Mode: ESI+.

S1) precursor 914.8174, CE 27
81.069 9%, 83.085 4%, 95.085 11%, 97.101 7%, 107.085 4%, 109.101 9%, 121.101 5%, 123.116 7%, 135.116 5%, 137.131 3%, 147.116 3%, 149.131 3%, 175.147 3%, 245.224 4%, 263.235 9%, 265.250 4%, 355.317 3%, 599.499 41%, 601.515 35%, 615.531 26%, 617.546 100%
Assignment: triacylglycerol; TG 55:4; C58H104O6; [M+NH4]+. Elutes at 924 s.
Peak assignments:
81.069 C6H9+
95.085 C7H11+
97.101 C7H13+
109.101 C8H13+
121.101 C9H13+
123.116 C9H15+
135.116 C10H15+
245.224 C18H29+
263.235 C18H31O+
265.250 C18H33O+
599.499 C39H67O4+
601.515 C39H69O4+
615.531 C40H71O4+
617.546 C40H73O4+

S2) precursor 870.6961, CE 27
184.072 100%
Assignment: Likely formula C50H96NO8P ([M+H]+, ion C50H97NO8P+). Likely class: Glycerophospholipids. Elutes at 924 s.
Peak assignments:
184.072 C5H15NO4P+

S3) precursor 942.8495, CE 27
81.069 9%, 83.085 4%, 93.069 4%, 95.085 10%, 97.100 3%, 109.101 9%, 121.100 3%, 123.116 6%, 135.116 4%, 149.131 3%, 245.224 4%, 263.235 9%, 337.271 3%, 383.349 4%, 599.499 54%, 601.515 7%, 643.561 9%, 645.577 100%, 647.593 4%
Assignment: [M+NH4]+ of TG 57:4, C60H108O6 (rule-based lipid annotation). Elutes at 925 s.
Peak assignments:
81.069 C6H9+
95.085 C7H11+
109.101 C8H13+
123.116 C9H15+
263.235 C18H31O+
599.499 C39H67O4+
601.515 C39H69O4+
643.561 C42H75O4+
645.577 C42H77O4+

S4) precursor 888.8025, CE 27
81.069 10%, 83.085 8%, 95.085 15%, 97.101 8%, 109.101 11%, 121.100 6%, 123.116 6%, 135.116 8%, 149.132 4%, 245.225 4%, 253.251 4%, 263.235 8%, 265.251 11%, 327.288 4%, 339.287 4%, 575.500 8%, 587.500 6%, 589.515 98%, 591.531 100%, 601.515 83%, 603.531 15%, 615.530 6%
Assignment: triacylglycerol; TG 53:3; C56H102O6; [M+NH4]+. Sum composition; the individual chains are not resolved. Elutes at 925 s.
Peak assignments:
81.069 C6H9+
83.085 C6H11+
95.085 C7H11+
97.101 C7H13+
109.101 C8H13+
121.100 C9H13+
123.116 C9H15+
135.116 C10H15+
149.132 C11H17+
245.225 C18H29+
253.251 C17H33O+
263.235 C18H31O+
265.251 C18H33O+
575.500 C37H67O4+
587.500 C38H67O4+
589.515 C38H69O4+
591.531 C38H71O4+
601.515 C39H69O4+
603.531 C39H71O4+
615.530 C40H71O4+

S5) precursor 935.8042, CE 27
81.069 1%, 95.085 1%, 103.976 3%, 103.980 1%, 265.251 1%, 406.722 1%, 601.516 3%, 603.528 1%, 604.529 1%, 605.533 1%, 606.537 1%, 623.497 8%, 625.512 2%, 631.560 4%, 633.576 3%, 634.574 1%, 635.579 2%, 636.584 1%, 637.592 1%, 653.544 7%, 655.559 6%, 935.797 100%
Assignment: Ion formula probably C59H108NaO6+. Elutes at 926 s.
Peak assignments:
81.069 C6H9+
95.085 C7H11+
265.251 C18H33O+
623.497 C39H68NaO4+
637.592 C44H77O2+
935.797 C59H108NaO6+ (precursor)

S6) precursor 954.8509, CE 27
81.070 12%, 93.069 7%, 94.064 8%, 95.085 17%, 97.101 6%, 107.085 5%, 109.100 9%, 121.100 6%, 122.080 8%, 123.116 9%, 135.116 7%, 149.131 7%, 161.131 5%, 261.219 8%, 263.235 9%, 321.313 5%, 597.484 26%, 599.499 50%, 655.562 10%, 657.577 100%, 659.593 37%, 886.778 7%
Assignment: [M+NH4]+ of TG 58:5, C61H108O6 (rule-based lipid annotation). Elutes at 926 s.
Peak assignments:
81.070 C6H9+
93.069 C7H9+
94.064 C6H8N+
95.085 C7H11+
97.101 C7H13+
107.085 C8H11+
109.100 C8H13+
121.100 C9H13+
122.080 C4H12NO3+
123.116 C9H15+
135.116 C10H15+
149.131 C11H17+
161.131 C12H17+
261.219 C18H29O+
263.235 C18H31O+
321.313 C22H41O+
597.484 C39H65O4+
599.499 C39H67O4+
655.562 C43H75O4+
657.577 C43H77O4+
659.593 C43H79O4+
886.778 C56H104NO6+ loss of C5H8

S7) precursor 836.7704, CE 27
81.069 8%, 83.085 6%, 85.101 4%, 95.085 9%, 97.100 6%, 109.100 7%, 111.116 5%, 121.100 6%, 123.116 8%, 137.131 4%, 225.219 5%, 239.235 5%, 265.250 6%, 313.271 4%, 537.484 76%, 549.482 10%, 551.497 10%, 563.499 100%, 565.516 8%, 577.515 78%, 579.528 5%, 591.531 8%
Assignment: Lipid: TG 49:1 (C52H98O6, [M+NH4]+). Elutes at 927 s.
Peak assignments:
81.069 C6H9+
83.085 C6H11+
95.085 C7H11+
97.100 C7H13+
109.100 C8H13+
111.116 C8H15+
121.100 C9H13+
123.116 C9H15+
225.219 C15H29O+
239.235 C16H31O+
265.250 C18H33O+
537.484 C34H65O4+
549.482 C35H65O4+
551.497 C35H67O4+
563.499 C36H67O4+
565.516 C36H69O4+
577.515 C37H69O4+
579.528 C37H71O4+
591.531 C38H71O4+

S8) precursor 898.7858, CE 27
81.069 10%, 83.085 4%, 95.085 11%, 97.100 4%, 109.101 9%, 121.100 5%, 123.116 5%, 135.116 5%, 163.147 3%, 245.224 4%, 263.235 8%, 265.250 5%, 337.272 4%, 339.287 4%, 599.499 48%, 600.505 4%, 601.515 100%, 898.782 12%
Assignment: Likely formula C57H100O6 ([M+NH4]+, ion C57H104NO6+). Likely class: Glycerolipids. Elutes at 927 s.
Peak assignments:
81.069 C6H9+
95.085 C7H11+
97.100 C7H13+
109.101 C8H13+
121.100 C9H13+
123.116 C9H15+
135.116 C10H15+
263.235 C18H31O+
265.250 C18H33O+
599.499 C39H67O4+
601.515 C39H69O4+
898.782 C57H104NO6+ (precursor)

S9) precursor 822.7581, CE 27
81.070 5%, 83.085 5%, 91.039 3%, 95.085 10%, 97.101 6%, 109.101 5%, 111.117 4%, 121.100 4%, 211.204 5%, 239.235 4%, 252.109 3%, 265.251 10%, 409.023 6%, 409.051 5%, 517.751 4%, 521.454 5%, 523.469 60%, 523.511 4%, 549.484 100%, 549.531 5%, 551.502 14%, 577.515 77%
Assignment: Lipid: TG 48:1 (C51H96O6, [M+NH4]+). Elutes at 928 s.
Peak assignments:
81.070 C6H9+
83.085 C6H11+
95.085 C7H11+
97.101 C7H13+
109.101 C8H13+
211.204 C14H27O+
239.235 C16H31O+
265.251 C18H33O+
521.454 C33H61O4+
523.469 C33H63O4+
549.484 C35H65O4+
551.502 C35H67O4+
577.515 C37H69O4+

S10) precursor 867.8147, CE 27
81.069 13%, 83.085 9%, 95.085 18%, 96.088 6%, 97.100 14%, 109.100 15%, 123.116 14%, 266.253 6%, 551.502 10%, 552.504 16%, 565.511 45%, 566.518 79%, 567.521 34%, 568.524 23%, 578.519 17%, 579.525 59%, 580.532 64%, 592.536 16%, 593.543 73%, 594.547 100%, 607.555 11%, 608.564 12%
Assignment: Formula only (level 4): C53H103NO6, [M+NH4]+. Elutes at 928 s.
Peak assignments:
81.069 C6H9+
83.085 C6H11+
95.085 C7H11+
97.100 C7H13+
109.100 C8H13+
123.116 C9H15+
551.502 C35H67O4+
565.511 C36H69O4+
593.543 C38H73O4+
594.547 C37H72NO4+

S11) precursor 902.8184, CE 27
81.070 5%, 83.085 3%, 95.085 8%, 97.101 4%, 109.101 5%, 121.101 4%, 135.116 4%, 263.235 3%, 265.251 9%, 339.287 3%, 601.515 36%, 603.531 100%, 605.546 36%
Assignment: triacylglycerol; TG 54:3; C57H104O6; [M+NH4]+. Elutes at 928 s.
Peak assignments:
81.070 C6H9+
95.085 C7H11+
97.101 C7H13+
109.101 C8H13+
135.116 C10H15+
265.251 C18H33O+
601.515 C39H69O4+
603.531 C39H71O4+
605.546 C39H73O4+

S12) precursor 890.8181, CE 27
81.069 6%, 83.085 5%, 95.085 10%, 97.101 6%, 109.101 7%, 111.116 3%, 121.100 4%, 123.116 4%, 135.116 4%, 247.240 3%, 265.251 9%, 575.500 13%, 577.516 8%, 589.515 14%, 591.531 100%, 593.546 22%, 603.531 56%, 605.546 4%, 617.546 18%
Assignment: [M+NH4]+ of TG 53:2, C56H104O6 (rule-based lipid annotation). Elutes at 928 s.
Peak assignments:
81.069 C6H9+
83.085 C6H11+
95.085 C7H11+
97.101 C7H13+
109.101 C8H13+
135.116 C10H15+
265.251 C18H33O+
575.500 C37H67O4+
577.516 C37H69O4+
589.515 C38H69O4+
591.531 C38H71O4+
593.546 C38H73O4+
603.531 C39H71O4+
605.546 C39H73O4+
617.546 C40H73O4+

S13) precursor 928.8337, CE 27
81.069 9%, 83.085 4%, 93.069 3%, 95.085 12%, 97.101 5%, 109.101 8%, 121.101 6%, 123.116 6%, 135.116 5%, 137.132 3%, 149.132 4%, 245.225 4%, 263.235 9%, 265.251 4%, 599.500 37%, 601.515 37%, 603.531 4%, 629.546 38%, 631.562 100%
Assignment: triacylglycerol; TG 56:4; C59H106O6; [M+NH4]+. Only the total of carbons and double bonds is known. Elutes at 928 s.
Peak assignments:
81.069 C6H9+
95.085 C7H11+
97.101 C7H13+
109.101 C8H13+
121.101 C9H13+
123.116 C9H15+
135.116 C10H15+
149.132 C11H17+
263.235 C18H31O+
265.251 C18H33O+
599.500 C39H67O4+
601.515 C39H69O4+
603.531 C39H71O4+
629.546 C41H73O4+
631.562 C41H75O4+

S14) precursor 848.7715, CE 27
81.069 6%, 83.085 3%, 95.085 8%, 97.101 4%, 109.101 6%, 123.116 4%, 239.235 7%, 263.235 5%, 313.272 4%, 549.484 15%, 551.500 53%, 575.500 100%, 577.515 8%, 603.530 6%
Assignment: Lipid: TG 50:2 (C53H98O6, [M+NH4]+). Elutes at 929 s.
Peak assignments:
81.069 C6H9+
95.085 C7H11+
109.101 C8H13+
239.235 C16H31O+
263.235 C18H31O+
549.484 C35H65O4+
551.500 C35H67O4+
575.500 C37H67O4+
577.515 C37H69O4+
603.530 C39H71O4+

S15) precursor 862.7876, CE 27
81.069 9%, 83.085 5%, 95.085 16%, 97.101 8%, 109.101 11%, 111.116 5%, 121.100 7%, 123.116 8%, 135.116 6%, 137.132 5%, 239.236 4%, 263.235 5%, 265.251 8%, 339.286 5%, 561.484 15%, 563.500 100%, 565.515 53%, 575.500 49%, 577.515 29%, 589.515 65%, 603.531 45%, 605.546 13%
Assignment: triacylglycerol; TG 51:2; C54H100O6; [M+NH4]+. Sum composition; the individual chains are not resolved. Elutes at 929 s.
Peak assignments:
81.069 C6H9+
83.085 C6H11+
95.085 C7H11+
97.101 C7H13+
109.101 C8H13+
111.116 C8H15+
121.100 C9H13+
123.116 C9H15+
135.116 C10H15+
137.132 C10H17+
239.236 C16H31O+
263.235 C18H31O+
265.251 C18H33O+
339.286 C21H39O3+
561.484 C36H65O4+
563.500 C36H67O4+
565.515 C36H69O4+
575.500 C37H67O4+
577.515 C37H69O4+
589.515 C38H69O4+
603.531 C39H71O4+
605.546 C39H73O4+

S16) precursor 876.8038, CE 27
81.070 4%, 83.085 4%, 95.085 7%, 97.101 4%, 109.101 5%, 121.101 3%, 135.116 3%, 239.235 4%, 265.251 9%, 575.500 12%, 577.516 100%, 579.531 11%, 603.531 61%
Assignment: Level 3: TG 52:2 | C55H102O6 | [M+NH4]+. Elutes at 930 s.
Peak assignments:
81.070 C6H9+
95.085 C7H11+
109.101 C8H13+
239.235 C16H31O+
265.251 C18H33O+
575.500 C37H67O4+
577.516 C37H69O4+
579.531 C37H71O4+
603.531 C39H71O4+

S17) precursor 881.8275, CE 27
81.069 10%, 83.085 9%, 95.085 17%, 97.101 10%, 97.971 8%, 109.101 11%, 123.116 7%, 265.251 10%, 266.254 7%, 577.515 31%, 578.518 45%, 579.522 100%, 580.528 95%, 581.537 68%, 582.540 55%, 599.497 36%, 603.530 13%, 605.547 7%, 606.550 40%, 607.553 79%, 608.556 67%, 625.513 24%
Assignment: The ion is C54H109N2O6+. This ion alone may not settle the call. Elutes at 930 s.
Peak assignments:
81.069 C6H9+
83.085 C6H11+
95.085 C7H11+
97.101 C7H13+
109.101 C8H13+
123.116 C9H15+
265.251 C18H33O+
577.515 C32H69N2O6+
580.528 C36H70NO4+
582.540 C36H72NO4+
599.497 C34H67N2O6+
603.530 C34H71N2O6+
605.547 C34H73N2O6+
608.556 C38H74NO4+

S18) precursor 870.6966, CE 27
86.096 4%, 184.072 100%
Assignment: Likely formula C50H96NO8P ([M+H]+, ion C50H97NO8P+). Likely class: Glycerophospholipids. Elutes at 931 s.
Peak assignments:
184.072 C5H15NO4P+

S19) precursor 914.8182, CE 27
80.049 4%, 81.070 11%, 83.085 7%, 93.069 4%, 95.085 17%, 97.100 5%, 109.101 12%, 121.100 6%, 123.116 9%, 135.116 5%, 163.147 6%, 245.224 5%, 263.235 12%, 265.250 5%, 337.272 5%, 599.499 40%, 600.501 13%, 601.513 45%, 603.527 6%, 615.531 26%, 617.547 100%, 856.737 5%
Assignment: Level 3: TG 55:4 | C58H104O6 | [M+NH4]+. Elutes at 931 s.
Peak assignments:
80.049 C5H6N+
81.070 C6H9+
83.085 C6H11+
93.069 C7H9+
95.085 C7H11+
97.100 C7H13+
109.101 C8H13+
121.100 C9H13+
123.116 C9H15+
135.116 C10H15+
163.147 C12H19+
245.224 C18H29+
263.235 C18H31O+
265.250 C18H33O+
337.272 C21H37O3+
599.499 C39H67O4+
601.513 C39H69O4+
603.527 C39H71O4+
615.531 C40H71O4+
617.547 C40H73O4+
856.737 C54H98NO6+ loss of C4H10

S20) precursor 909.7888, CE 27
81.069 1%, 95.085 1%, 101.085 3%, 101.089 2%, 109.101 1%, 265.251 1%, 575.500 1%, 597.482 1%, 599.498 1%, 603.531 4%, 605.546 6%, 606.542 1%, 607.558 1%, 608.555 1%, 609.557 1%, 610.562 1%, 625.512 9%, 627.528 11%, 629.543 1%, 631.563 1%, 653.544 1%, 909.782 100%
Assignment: Likely formula C57H106O6 ([M+Na]+, ion C57H106NaO6+). Likely class: Glycerolipids. Elutes at 932 s.
Peak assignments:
81.069 C6H9+
95.085 C7H11+
109.101 C8H13+
597.482 C37H66NaO4+
625.512 C39H70NaO4+
653.544 C41H74NaO4+
909.782 C57H106NaO6+ (precursor)

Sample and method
Organism or sample type: Helicoverpa armigera
Acquired on: Thermo Fusion Tribrid Orbitrap
Study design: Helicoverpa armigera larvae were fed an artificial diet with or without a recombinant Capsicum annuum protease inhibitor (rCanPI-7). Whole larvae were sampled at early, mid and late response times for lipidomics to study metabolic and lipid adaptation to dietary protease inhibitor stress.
Time: early response (0.5-6 h)
Material: whole larvae
Treatment: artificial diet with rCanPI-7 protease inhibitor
Method: positive mode
Medium: artificial diet
Project: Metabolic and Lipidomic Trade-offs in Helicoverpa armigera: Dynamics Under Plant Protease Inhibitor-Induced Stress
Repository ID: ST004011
